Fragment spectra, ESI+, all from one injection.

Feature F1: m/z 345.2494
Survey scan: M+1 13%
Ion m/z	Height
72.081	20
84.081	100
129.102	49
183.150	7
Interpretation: Ion C16H33N4O4+, likely [M+H]+ of C16H32N4O4; structure open. Likely class: Polypeptides. Retention 10.1 min. CE 50.
Fragment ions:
  m/z 72.081 C4H10N+
  m/z 84.081 C5H10N+
  m/z 129.102 C6H13N2O+
  m/z 183.150 C10H19N2O+
Chance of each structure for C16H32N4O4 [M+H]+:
  Lys-Val-Val, CC(C)C(NC(=O)C(NC(=O)C(N)CCCCN)C(C)C)C(=O)O (0.30)
  Val-Lys-Val, CC(C)C(N)C(=O)NC(CCCCN)C(=O)NC(C(=O)O)C(C)C (0.04)
  none of these (0.66)

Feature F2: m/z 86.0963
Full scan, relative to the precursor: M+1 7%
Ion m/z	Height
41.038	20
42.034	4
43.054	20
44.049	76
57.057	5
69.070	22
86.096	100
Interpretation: Composition C5H12N+; not identified further. May be an in-source fragment. Retention 10.1 min. CE 50.
Fragment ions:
  m/z 41.038 C3H5+ (C2H7N lost)
  m/z 42.034 C2H4N+ (C3H8 lost)
  m/z 43.054 C3H7+ (C2H5N lost)
  m/z 44.049 C2H6N+ (C3H6 lost)
  m/z 69.070 C5H9+ (NH3 lost)
  m/z 86.096 C5H12N+ (precursor)

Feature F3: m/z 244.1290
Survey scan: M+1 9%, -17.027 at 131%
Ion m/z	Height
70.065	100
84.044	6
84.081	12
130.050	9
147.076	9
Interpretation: Composition C10H18N3O4+; not identified further. Likely class: Carboxylic acids and derivatives. Retention 10.1 min. CE 50.
Fragment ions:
  m/z 70.065 C4H8N+
  m/z 84.044 C4H6NO+
  m/z 84.081 C5H10N+
  m/z 130.050 C5H8NO3+
  m/z 147.076 C5H11N2O3+ (C5H7NO lost)

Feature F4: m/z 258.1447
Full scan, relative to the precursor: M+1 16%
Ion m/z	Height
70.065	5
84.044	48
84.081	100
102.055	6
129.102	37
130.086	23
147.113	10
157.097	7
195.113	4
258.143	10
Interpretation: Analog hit: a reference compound | NC(CCCCNC(=O)CCC(N)C(=O)O)C(=O)O | [M+H]+ | delta -18.0106 | -H2O. Ion formula C11H20N3O4+. Treat the relationship as a lead only. Retention 10.1 min. CE 50.
Fragment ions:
  m/z 70.065 C4H8N+
  m/z 84.044 C4H6NO+
  m/z 84.081 C5H10N+
  m/z 102.055 C4H8NO2+
  m/z 129.102 C6H13N2O+
  m/z 130.086 C6H12NO2+
  m/z 147.113 C6H15N2O2+
  m/z 195.113 C10H15N2O2+ (CH5NO2 lost)
  m/z 258.143 C11H20N3O4+ (precursor)

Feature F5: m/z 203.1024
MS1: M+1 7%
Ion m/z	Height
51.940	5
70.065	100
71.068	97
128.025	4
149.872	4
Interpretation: Composition C8H15N2O4+; not identified further. Likely class: Carboxylic acids and derivatives. Retention 10.1 min. CE 50.
Fragment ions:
  m/z 70.065 C4H8N+

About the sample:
Source: Escherichia coli
Mass spectrometer: Thermo Orbitrap Exploris 240
Run details: strain: clinical isolate; material: culture supernatant; time: 2 h; treatment: untreated growth control; sample source: E coli bacteria medium supernatant; timepoint: 2h
Title: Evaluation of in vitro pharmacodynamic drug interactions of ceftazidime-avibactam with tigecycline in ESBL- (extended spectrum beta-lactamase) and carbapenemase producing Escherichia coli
